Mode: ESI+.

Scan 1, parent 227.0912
strong: 167.0702 [C9H11O3+ loss of C2H4O2]
medium: 107.0491 [C7H7O+], 153.0546 [C8H9O3+ loss of C3H6O2]
weak: 93.0699 [C7H9+], 95.0492, 95.0855, 97.0648, 99.0440, 105.0699, 107.0855 [C8H11+], 109.0648, 111.0439, 111.0804, 121.0648 [C8H9O+], 121.1010, 123.0804, 125.0597, 135.0804 [C9H11O+ loss of C2H4O4], 139.0752 [C8H11O2+ loss of C3H4O3], 149.0597, 149.0962 [C10H13O+ loss of CH2O4], 151.0753, 153.0909, 163.0752 [C10H11O2+ loss of CH2O2 + H2O], 163.0947, 163.1116, 167.1062, 181.0857 [C10H13O3+ loss of CH2O2], 181.1044, 191.0703, 191.1064, 209.0806 [C11H13O4+ loss of H2O], 209.0997, 209.1174, 210.1121, 227.0876
Annotation: The ion is C11H15O5+. tR 3.9 min.

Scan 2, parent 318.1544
strong: 247.0964 [C14H15O4+ loss of H9NO3], 265.1070 [C14H17O5+ loss of 2 H2O + NH3], 301.1278 [C14H21O7+ loss of NH3]
medium: 153.0546 [C8H9O3+], 205.0859 [C12H13O3+], 219.1016 [C13H15O3+ loss of CH9NO4], 237.1121 [C13H17O4+ loss of CH7NO3], 283.1174 [C14H19O6+ loss of H2O + NH3]
weak: 97.0648 [C6H9O+], 107.0492 [C7H7O+], 111.0440 [C6H7O2+], 123.0803, 135.0804 [C9H11O+], 139.0754 [C8H11O2+], 149.0598 [C9H9O2+], 163.0752 [C10H11O2+], 167.0703 [C9H11O3+], 173.0960 [C12H13O+], 177.0908 [C11H13O2+], 179.0702, 181.0858 [C10H13O3+], 187.0752 [C12H11O2+], 191.1066 [C12H15O2+], 195.1015 [C11H15O3+], 201.0910 [C13H13O2+], 216.9682, 223.0963 [C12H15O4+ loss of C2H9NO3], 225.0757 [C11H13O5+ loss of C3H11NO2], 229.0864 [C14H13O3+ loss of H11NO4], 237.0766 [C12H13O5+ loss of C2H11NO2], 241.1070 [C12H17O5+ loss of C2H7NO2], 255.1230 [C13H19O5+ loss of CH5NO2], 258.9785, 265.1412, 283.0819, 283.1528
Annotation: Ion C14H24NO7+, likely [M+NH4]+ of C14H20O7; structure open. tR 3.9 min.

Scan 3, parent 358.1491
strong: 277.1069 [C15H17O5+ loss of CH7NO3], 323.1122 [C16H19O7+ loss of H2O + NH3], 341.1229 [C16H21O8+ loss of NH3]
medium: 217.0861 [C13H13O3+], 231.1016 [C14H15O3+], 249.1119 [C14H17O4+], 259.0962 [C15H15O4+ loss of CH9NO4], 259.1326, 277.1427, 287.1273, 295.1175 [C15H19O6+ loss of CH5NO2], 305.1016 [C16H17O6+ loss of 2 H2O + NH3], 305.1381, 323.1486, 341.1592
weak: 159.1166 [C12H15+], 161.0960 [C11H13O+], 173.0959 [C12H13O+], 180.1019 [C10H14NO2+], 187.1116 [C13H15O+], 189.0908 [C12H13O2+], 191.1067 [C12H15O2+], 203.1065 [C13H15O2+], 205.1222 [C13H17O2+], 207.1017 [C12H15O3+], 213.0914 [C14H13O2+], 215.1068 [C14H15O2+], 217.1215 [C14H17O2+], 231.1365, 233.1171 [C14H17O3+], 235.0965 [C13H15O4+], 245.0806 [C14H13O4+], 261.1122 [C15H17O4+ loss of CH7NO4], 263.0914 [C14H15O5+ loss of C2H9NO3], 281.1015 [C14H17O6+ loss of C2H7NO2], 287.0910 [C16H15O5+ loss of H9NO3]
Annotation: The ion is C16H24NO8+. tR 4.0 min.

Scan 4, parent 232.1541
strong: 114.0913 [C6H12NO+], 146.1174 [C7H16NO2+ loss of C4H6O2]
medium: 129.0909 [C7H13O2+], 200.1278 [C10H18NO3+ loss of CH4O], 214.1436 [C11H20NO3+ loss of H2O], 232.1539 [C11H22NO4+ (precursor)]
weak: 79.0543, 85.0284, 87.0440 [C4H7O2+], 96.0807 [C6H10N+], 97.0648 [C6H9O+], 107.0854, 109.1012, 133.1011 [C10H13+ loss of CH9NO4], 137.0960, 145.0494 [C6H9O4+ loss of C5H13N], 151.1117 [C10H15O+ loss of CH7NO3], 155.0702 [C8H11O3+ loss of C3H11NO], 161.0960, 169.0856, 170.1537, 179.1065 [C11H15O2+ loss of 2 H2O + NH3], 196.1329 [C11H18NO2+ loss of 2 H2O], 197.0806, 197.1171 [C11H17O3+ loss of H2O + NH3], 215.0917, 215.1273
Annotation: The ion is C11H22NO4+. tR 4.0 min.

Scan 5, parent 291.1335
strong: 245.1285 [C14H17N2O2+ loss of CH2O2], 291.1340 [C15H19N2O4+ (precursor)]
medium: 124.0757 [C7H10NO+], 273.1233 [C15H17N2O3+ loss of H2O]
weak: 122.0600, 136.0755 [C8H10NO+], 200.1076 [C13H14NO+ loss of C2H5NO3], 202.1229, 215.1180 [C13H15N2O+ loss of C2H4O3], 217.0979 [C12H13N2O2+ loss of C3H6O2], 228.1017 [C14H14NO2+ loss of CH5NO2], 229.1342 [C14H17N2O+ loss of CH2O3], 230.1217, 246.1122 [C14H16NO3+ loss of CH3NO], 247.1443 [C14H19N2O2+ loss of CO2], 256.1266, 259.1079, 273.0873, 274.1073 [C15H16NO4+ loss of NH3]
Annotation: The ion is C15H19N2O4+. tR 4.0 min.

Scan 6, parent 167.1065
strong: 109.0648 [C7H9O+ loss of C3H6O]
weak: 79.0544, 81.0700 [C6H9+ loss of C4H6O2], 84.9597, 93.0699, 97.0648, 99.0440, 107.0855 [C8H11+ loss of C2H4O2], 121.1011, 125.0960 [C8H13O+ loss of C2H2O], 131.0854 [C10H11+ loss of 2 H2O], 149.0960 [C10H13O+ loss of H2O], 167.1065 [C10H15O2+ (precursor)]
Annotation: The ion is C10H15O2+. tR 3.9 min.

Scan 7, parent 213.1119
strong: 107.0855 [C8H11+], 109.0648 [C7H9O+], 149.0961 [C10H13O+ loss of CH2O2 + H2O], 153.0910 [C9H13O2+ loss of C2H4O2], 155.0703 [C8H11O3+ loss of C3H6O], 177.0910 [C11H13O2+ loss of 2 H2O]
medium: 93.0699 [C7H9+], 95.0492 [C6H7O+], 135.0804 [C9H11O+ loss of C2H6O3], 137.0597 [C8H9O2+ loss of C3H8O2], 167.1067 [C10H15O2+ loss of CH2O2], 195.1017 [C11H15O3+ loss of H2O]
weak: 79.0545 [C6H7+], 81.0700 [C6H9+], 85.0285 [C4H5O2+], 85.0649 [C5H9O+], 91.0542 [C7H7+], 95.0856 [C7H11+], 97.0648 [C6H9O+], 99.0441 [C5H7O2+], 105.0698 [C8H9+], 111.0441 [C6H7O2+], 111.0804 [C7H11O+], 113.0597 [C6H9O2+], 117.0699 [C9H9+ loss of C2H8O4], 121.0646 [C8H9O+ loss of C3H8O3], 121.1012, 123.0804, 125.0598 [C7H9O2+ loss of C4H8O2], 125.0961 [C8H13O+ loss of C3H4O3], 127.0753 [C7H11O2+ loss of C4H6O2], 131.0856 [C10H11+ loss of CH6O4], 139.0754 [C8H11O2+ loss of C3H6O2], 153.0553 [C8H9O3+ loss of C3H8O], 159.0805 [C11H11O+ loss of 3 H2O], 213.1117 [C11H17O4+ (precursor)]
Annotation: The ion is C11H17O4+. tR 3.9 min.

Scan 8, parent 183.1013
strong: 99.0440 [C5H7O2+ loss of C5H8O], 137.0960 [C9H13O+ loss of CH2O2], 165.0909 [C10H13O2+ loss of H2O]
medium: 79.0543 [C6H7+], 119.0855 [C9H11+ loss of CH2O2 + H2O], 123.0803
weak: 81.0336, 85.0284, 91.0541, 93.0699, 95.0855 [C7H11+ loss of C3H4O3], 105.0698, 109.0283, 109.1011 [C8H13+ loss of C2H2O3], 113.9636, 121.0647 [C8H9O+ loss of C2H6O2], 147.0803 [C10H11O+ loss of 2 H2O], 183.1014 [C10H15O3+ (precursor)]
Annotation: The ion is C10H15O3+. tR 4.0 min.

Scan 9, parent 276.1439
strong: 223.0964 [C12H15O4+ loss of 2 H2O + NH3]
medium: 177.0909 [C11H13O2+ loss of CH9NO4], 181.0857 [C10H13O3+ loss of C2H9NO3]
weak: 115.0753 [C6H11O2+], 121.0647 [C8H9O+], 149.0961 [C10H13O+], 163.0752 [C10H11O2+], 195.1014 [C11H15O3+ loss of CH7NO3], 205.0858 [C12H13O3+ loss of H9NO3], 241.1069 [C12H17O5+ loss of H2O + NH3]
Annotation: Ion C12H22NO6+, likely [M+NH4]+ of C12H18O6; structure open. tR 3.9 min.

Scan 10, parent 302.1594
strong: 249.1120 [C14H17O4+ loss of 2 H2O + NH3], 267.1223 [C14H19O5+ loss of H2O + NH3]
medium: 87.0442 [C4H7O2+], 95.0491 [C6H7O+], 135.0804 [C9H11O+], 151.0753 [C9H11O2+], 153.0545 [C8H9O3+], 161.0961 [C11H13O+], 179.1066 [C11H15O2+], 189.0907 [C12H13O2+], 203.1065 [C13H15O2+ loss of CH9NO4], 207.1013 [C12H15O3+ loss of C2H9NO3], 221.0819, 221.1171 [C13H17O3+ loss of CH7NO3], 231.1016 [C14H15O3+ loss of H9NO3], 239.0916 [C12H15O5+ loss of C2H9NO], 239.1279 [C13H19O4+ loss of CH5NO2], 267.0863, 285.0967, 285.1321
weak: 99.0441 [C5H7O2+], 107.0856 [C8H11+], 109.0648 [C7H9O+], 147.0803 [C10H11O+], 149.0961 [C10H13O+], 153.0907 [C9H13O2+], 163.0751 [C10H11O2+], 165.0913 [C10H13O2+], 175.1120 [C12H15O+], 176.1064 [C11H14NO+], 181.0858 [C10H13O3+], 193.0862 [C11H13O3+], 193.1226 [C12H17O2+], 199.0965 [C10H15O4+], 225.1120 [C12H17O4+ loss of C2H7NO2], 249.0759
Annotation: Ion C14H24NO6+, likely [M+NH4]+ of C14H20O6; structure open. tR 4.0 min.

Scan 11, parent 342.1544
strong: 80.0496 [C5H6N+], 98.0600 [C5H8NO+], 282.1334 [C14H20NO5+ loss of C2H4O2]
medium: 118.0650 [C8H8N+], 125.0597 [C7H9O2+], 158.0811 [C7H12NO3+], 160.0755 [C10H10NO+], 184.0604 [C8H10NO4+], 210.1123 [C11H16NO3+], 261.1121 [C15H17O4+ loss of CH7NO3], 279.1226 [C15H19O5+ loss of CH5NO2], 289.1070 [C16H17O5+ loss of 2 H2O + NH3], 307.1176 [C16H19O6+ loss of H2O + NH3], 325.1275 [C16H21O7+ loss of NH3], 342.1554 [C16H24NO7+ (precursor)]
weak: 83.0492 [C5H7O+], 97.0648 [C6H9O+], 99.0804 [C6H11O+], 111.0440 [C6H7O2+], 124.0393 [C6H6NO2+], 132.0807 [C9H10N+], 140.0705 [C7H10NO2+], 143.0702 [C7H11O3+], 178.0861 [C10H12NO2+], 192.1017 [C11H14NO2+], 215.1067 [C14H15O2+], 219.1013 [C13H15O3+], 233.1172 [C14H17O3+], 243.1016 [C15H15O3+ loss of CH9NO4], 247.0964 [C14H15O4+ loss of C2H9NO3], 250.1075 [C13H16NO4+ loss of C3H8O3], 289.1429, 300.1439 [C14H22NO6+ loss of C2H2O], 307.0811, 307.1536, 324.1450 [C16H22NO6+ loss of H2O]
Annotation: The ion is C16H24NO7+. tR 4.0 min.

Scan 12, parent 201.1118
strong: 99.0440 [C5H7O2+], 137.0960 [C9H13O+ loss of CH2O2 + H2O], 165.0909 [C10H13O2+ loss of 2 H2O]
medium: 79.0544 [C6H7+], 95.0855 [C7H11+], 119.0854 [C9H11+ loss of CH6O4]
weak: 83.0856, 93.0698, 97.0648 [C6H9O+], 101.0233, 109.1011 [C8H13+ loss of C2H4O4], 121.0647, 123.0803, 147.0803 [C10H11O+ loss of 3 H2O], 155.1065 [C9H15O2+ loss of CH2O2], 183.1014 [C10H15O3+ loss of H2O]
Annotation: The ion is C10H17O4+. tR 4.0 min.

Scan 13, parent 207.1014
strong: 149.0597 [C9H9O2+ loss of C3H6O]
medium: 121.0647 [C8H9O+ loss of C4H6O2], 207.1000 [C12H15O3+ (precursor)]
weak: 93.0699, 99.0440 [C5H7O2+], 105.0698, 107.0491, 119.0855 [C9H11+ loss of C3H4O3], 133.1012, 143.0855, 147.0804 [C10H11O+ loss of C2H4O2], 161.0960 [C11H13O+ loss of CH2O2], 165.0909 [C10H13O2+ loss of C2H2O], 179.1064, 189.0905 [C12H13O2+ loss of H2O], 189.1387
Annotation: The ion is C12H15O3+. tR 3.9 min.

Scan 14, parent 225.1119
strong: 161.0961 [C11H13O+ loss of CH2O2 + H2O], 165.0910 [C10H13O2+ loss of C2H4O2], 207.1010 [C12H15O3+ loss of H2O]
medium: 95.0491 [C6H7O+], 107.0491 [C7H7O+], 119.0855 [C9H11+], 121.0648 [C8H9O+], 147.0804 [C10H11O+ loss of C2H6O3], 149.0597 [C9H9O2+ loss of C3H8O2], 179.1066 [C11H15O2+ loss of CH2O2], 183.1128, 189.0908 [C12H13O2+ loss of 2 H2O], 193.0972
weak: 81.0700 [C6H9+], 83.0493 [C5H7O+], 91.0542 [C7H7+], 93.0699 [C7H9+], 99.0440 [C5H7O2+], 105.0700 [C8H9+], 107.0855, 109.0648 [C7H9O+], 111.0440 [C6H7O2+], 123.0803, 124.0756, 127.0753 [C7H11O2+ loss of C5H6O2], 133.0648 [C9H9O+ loss of C3H8O3], 133.1011 [C10H13+ loss of C2H4O4], 137.0961 [C9H13O+ loss of C3H4O3], 143.0856 [C11H11+ loss of CH6O4], 145.1011 [C11H13+ loss of CH4O4], 151.0752, 167.0702 [C9H11O3+ loss of C3H6O], 179.0704 [C10H11O3+ loss of C2H6O], 182.1177, 208.0967, 225.1106 [C12H17O4+ (precursor)]
Annotation: The ion is C12H17O4+. tR 3.9 min.

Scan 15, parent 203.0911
strong: 97.0648 [C6H9O+], 125.0597 [C7H9O2+ loss of C2H6O3]
medium: 111.0440 [C6H7O2+ loss of C3H8O3], 153.0546 [C8H9O3+ loss of CH6O2], 157.0860 [C8H13O3+ loss of CH2O2]
weak: 135.0440, 143.0703 [C7H11O3+ loss of C2H4O2], 171.0651 [C8H11O4+ loss of CH4O], 185.0811 [C9H13O4+ loss of H2O]
Annotation: Ion C9H15O5+, likely [M+H]+ of C9H14O5; structure open. tR 3.9 min.

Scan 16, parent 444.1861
strong: 345.1341 [C19H21O6+ loss of CH9NO4], 363.1452, 373.1290 [C20H21O7+ loss of H9NO3], 391.1396 [C20H23O8+ loss of 2 H2O + NH3], 409.1111, 409.1505 [C20H25O9+ loss of H2O + NH3]
medium: 215.1072 [C14H15O2+], 227.1069 [C15H15O2+], 229.1218 [C15H17O2+], 231.1011 [C14H15O3+], 243.1017 [C15H15O3+], 255.1021, 257.1168, 271.0972, 271.1334 [C17H19O3+], 273.1131, 283.1334 [C18H19O3+], 285.1128 [C17H17O4+], 299.0923 [C17H15O5+], 299.1285 [C18H19O4+], 303.1235 [C17H19O5+], 317.1026 [C17H17O6+], 317.1391 [C18H21O5+], 327.1235 [C19H19O5+], 331.1182 [C18H19O6+], 335.1135 [C17H19O7+], 345.0967 [C18H17O7+ loss of C2H13NO3], 349.1292, 355.1180 [C20H19O6+ loss of H11NO4], 363.1071 [C18H19O8+ loss of C2H11NO2], 373.1671, 381.1175 [C18H21O9+ loss of C2H9NO], 381.1562, 391.1007, 427.1193, 427.1687
Annotation: Ion C20H30NO10+, likely [M+NH4]+ of C20H26O10; structure open. tR 3.9 min.

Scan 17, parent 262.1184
strong: 262.1180 [C13H16N3O3+ (precursor)]
medium: 217.0968 [C12H13N2O2+ loss of CH3NO], 220.0712 [C10H10N3O3+ loss of C3H6], 234.1232 [C12H16N3O2+ loss of CO]
weak: 86.0963 [C5H12N+], 147.0549 [C8H7N2O+], 148.0502 [C7H6N3O+], 149.0342 [C7H5N2O2+], 170.1171, 173.1070 [C11H13N2+ loss of C2H3NO3], 174.0657 [C9H8N3O+ loss of C4H8O2], 199.0859 [C12H11N2O+ loss of CH5NO2], 202.0606 [C10H8N3O2+ loss of C3H8O], 216.1129 [C12H14N3O+ loss of CH2O2], 244.1077 [C13H14N3O2+ loss of H2O]
Annotation: C13H15N3O3, seen as [M+H]+. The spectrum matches Imazapyr, CC(C)C1(C)N=C(c2ncccc2C(=O)O)NC1=O (MSI level 2). tR 3.9 min.

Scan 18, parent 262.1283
strong: 167.0702 [C9H11O3+ loss of C2H9NO3]
medium: 153.0545 [C8H9O3+], 227.0913 [C11H15O5+ loss of H2O + NH3]
weak: 107.0490 [C7H7O+], 139.0753, 181.0857, 195.0650, 209.0808, 213.0756 [C10H13O5+ loss of CH7NO]
Annotation: Ion C11H20NO6+, likely [M+NH4]+ of C11H16O6; structure open. tR 3.9 min.

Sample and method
Source given for the study: environmental samples
Mass spectrometer: Q Exactive
Preparation in this study: Seawater (200 L) filtered, acidified, solid phase extracted (PPL), eluted; analysed by LC-MS/MS in positive mode, data-dependent acquisition, Q Exactive.
Setting: pier surface seawater
Extract: solid phase extraction (PPL)
Material: surface seawater dissolved organic matter
Study: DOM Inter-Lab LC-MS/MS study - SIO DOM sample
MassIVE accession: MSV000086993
